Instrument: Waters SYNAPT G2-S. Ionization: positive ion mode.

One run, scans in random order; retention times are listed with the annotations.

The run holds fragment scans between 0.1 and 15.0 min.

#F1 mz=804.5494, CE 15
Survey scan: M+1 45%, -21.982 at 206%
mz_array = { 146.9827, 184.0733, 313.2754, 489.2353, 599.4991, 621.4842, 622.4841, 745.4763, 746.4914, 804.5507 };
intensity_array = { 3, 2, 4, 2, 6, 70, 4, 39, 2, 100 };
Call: Ion C44H80NNaO8P+, likely [M+Na]+ of C44H80NO8P; structure open. Class: Glycerophospholipids. Estimated probability 0.93. Retention time: 13.3 min.
Peak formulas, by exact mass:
313.2754 C19H37O3+
745.4763 C41H71NaO8P+ (loss of C3H9N)
804.5507 precursor

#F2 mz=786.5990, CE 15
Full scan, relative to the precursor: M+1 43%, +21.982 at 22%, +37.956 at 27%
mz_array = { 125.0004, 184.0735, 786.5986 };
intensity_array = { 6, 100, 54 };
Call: The ion is C44H85NO8P+. Class: Glycerophospholipids. Estimated probability 1.00. Retention time: 12.3 min.
Peak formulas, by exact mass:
125.0004 C2H6O4P+
184.0735 C5H15NO4P+
786.5986 precursor

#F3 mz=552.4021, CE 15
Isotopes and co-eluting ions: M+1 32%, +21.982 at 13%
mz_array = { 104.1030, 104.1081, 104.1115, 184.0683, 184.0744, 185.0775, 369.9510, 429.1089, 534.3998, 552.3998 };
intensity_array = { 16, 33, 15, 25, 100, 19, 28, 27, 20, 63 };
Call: [M+H]+ of LPC 20:0, C28H58NO7P (rule-based lipid annotation). Retention time: 11.0 min.
Peak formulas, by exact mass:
104.1081 C5H14NO+
552.3998 precursor

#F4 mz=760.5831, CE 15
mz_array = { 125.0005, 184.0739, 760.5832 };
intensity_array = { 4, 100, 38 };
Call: Ion C42H83NO8P+, likely [M+H]+ of C42H82NO8P; structure open. Class: Glycerophospholipids. Estimated probability 0.96. Retention time: 12.1 min.
Peak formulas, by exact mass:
184.0739 C5H15NO4P+
760.5832 precursor

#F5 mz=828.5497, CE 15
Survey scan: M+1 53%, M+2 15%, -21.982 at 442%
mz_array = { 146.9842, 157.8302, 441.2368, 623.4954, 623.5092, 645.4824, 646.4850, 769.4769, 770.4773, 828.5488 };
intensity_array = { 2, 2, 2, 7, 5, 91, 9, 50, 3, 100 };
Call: The ion is C46H80NNaO8P+. Class: Glycerophospholipids. Estimated probability 0.98. Retention time: 12.9 min.
Peak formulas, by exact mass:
769.4769 C43H71NaO8P+ (loss of C3H9N)
828.5488 precursor

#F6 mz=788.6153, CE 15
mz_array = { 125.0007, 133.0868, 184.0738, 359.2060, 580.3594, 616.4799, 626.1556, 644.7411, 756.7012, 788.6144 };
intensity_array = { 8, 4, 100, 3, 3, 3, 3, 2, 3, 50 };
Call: Ion C44H87NO8P+, likely [M+H]+ of C44H86NO8P; structure open. Class: Glycerophospholipids. Estimated probability 0.92. Retention time: 11.7 min.
Peak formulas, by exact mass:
125.0007 C2H6O4P+
184.0738 C5H15NO4P+
788.6144 precursor

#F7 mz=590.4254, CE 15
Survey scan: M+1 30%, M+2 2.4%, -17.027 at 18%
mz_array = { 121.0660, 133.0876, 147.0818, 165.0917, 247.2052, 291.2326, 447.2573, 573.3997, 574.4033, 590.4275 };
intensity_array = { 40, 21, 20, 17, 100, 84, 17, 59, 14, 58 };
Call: The ion is C31H60NO9+. Class: Benzene and substituted derivatives. Estimated probability 1.00. Retention time: 10.0 min.
Peak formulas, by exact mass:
121.0660 C8H9O+
147.0818 C10H11O+
165.0917 C10H13O2+
247.2052 C17H27O+
291.2326 C19H31O2+
447.2573 C22H39O9+
573.3997 C31H57O9+ (loss of NH3)
590.4275 precursor

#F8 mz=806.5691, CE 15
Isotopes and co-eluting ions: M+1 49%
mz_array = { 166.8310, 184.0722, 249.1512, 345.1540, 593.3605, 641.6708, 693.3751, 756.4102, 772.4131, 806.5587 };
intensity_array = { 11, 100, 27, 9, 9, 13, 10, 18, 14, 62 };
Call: PC 38:6, C46H80NO8P, [M+H]+; phosphatidylcholine by its class-specific fragments. Retention time: 13.4 min.
Peak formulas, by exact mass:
184.0722 C5H15NO4P+
593.3605 C33H54O7P+

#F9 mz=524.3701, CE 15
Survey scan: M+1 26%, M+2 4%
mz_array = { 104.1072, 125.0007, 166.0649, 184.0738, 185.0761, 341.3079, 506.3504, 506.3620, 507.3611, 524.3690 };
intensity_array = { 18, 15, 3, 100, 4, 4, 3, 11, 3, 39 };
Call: Fragments are those of a lysophosphatidylcholine. Mass fits LPC 18:0, C26H54NO7P, as [M+H]+. Retention time: 10.3 min.
Peak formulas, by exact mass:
104.1072 C5H14NO+
125.0007 C2H6O4P+
184.0738 C5H15NO4P+
506.3620 C26H53NO6P+ (loss of H2O)
524.3690 precursor
